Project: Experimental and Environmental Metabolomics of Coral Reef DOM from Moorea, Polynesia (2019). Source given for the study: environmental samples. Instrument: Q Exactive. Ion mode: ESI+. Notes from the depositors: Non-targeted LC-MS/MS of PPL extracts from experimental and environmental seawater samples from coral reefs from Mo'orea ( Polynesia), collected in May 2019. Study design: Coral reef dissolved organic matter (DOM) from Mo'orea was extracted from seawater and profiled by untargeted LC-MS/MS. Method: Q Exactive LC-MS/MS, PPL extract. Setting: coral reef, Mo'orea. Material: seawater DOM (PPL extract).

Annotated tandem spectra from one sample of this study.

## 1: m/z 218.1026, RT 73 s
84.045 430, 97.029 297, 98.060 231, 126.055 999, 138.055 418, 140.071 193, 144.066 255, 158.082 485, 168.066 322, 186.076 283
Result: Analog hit: N-acetylglucosamine | CC(O)=NC1C(O)OC(CO)C(O)C1O | [M+H-H2O]+ | delta +14.0157 | +CH2. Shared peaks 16, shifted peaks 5. That gives C9H16NO5+. Treat the relationship as a lead only.
Fragment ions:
  m/z 84.045 C4H6NO+
  m/z 97.029 C5H5O2+
  m/z 98.060 C5H8NO+
  m/z 126.055 C6H8NO2+
  m/z 138.055 C7H8NO2+
  m/z 140.071 C7H10NO2+
  m/z 144.066 C6H10NO3+
  m/z 158.082 C7H12NO3+
  m/z 168.066 C8H10NO3+
  m/z 186.076 C8H12NO4+

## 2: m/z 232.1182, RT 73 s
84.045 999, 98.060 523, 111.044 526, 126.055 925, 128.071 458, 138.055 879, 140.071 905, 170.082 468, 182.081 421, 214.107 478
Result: Composition C10H18NO5+; not identified further.
Fragment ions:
  m/z 84.045 C4H6NO+
  m/z 98.060 C5H8NO+
  m/z 111.044 C6H7O2+
  m/z 126.055 C6H8NO2+
  m/z 128.071 C6H10NO2+
  m/z 138.055 C7H8NO2+
  m/z 140.071 C7H10NO2+
  m/z 170.082 C8H12NO3+
  m/z 182.081 C9H12NO3+
  m/z 214.107 C10H16NO4+

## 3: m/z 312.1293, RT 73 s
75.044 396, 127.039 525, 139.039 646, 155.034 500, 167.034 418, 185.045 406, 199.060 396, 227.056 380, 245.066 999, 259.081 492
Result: Composition C11H22NO9+; not identified further.
Fragment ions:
  m/z 75.044 C3H7O2+
  m/z 127.039 C6H7O3+
  m/z 139.039 C7H7O3+
  m/z 155.034 C7H7O4+
  m/z 167.034 C8H7O4+
  m/z 185.045 C8H9O5+
  m/z 199.060 C9H11O5+
  m/z 227.056 C10H11O6+
  m/z 245.066 C10H13O7+
  m/z 259.081 C11H15O7+
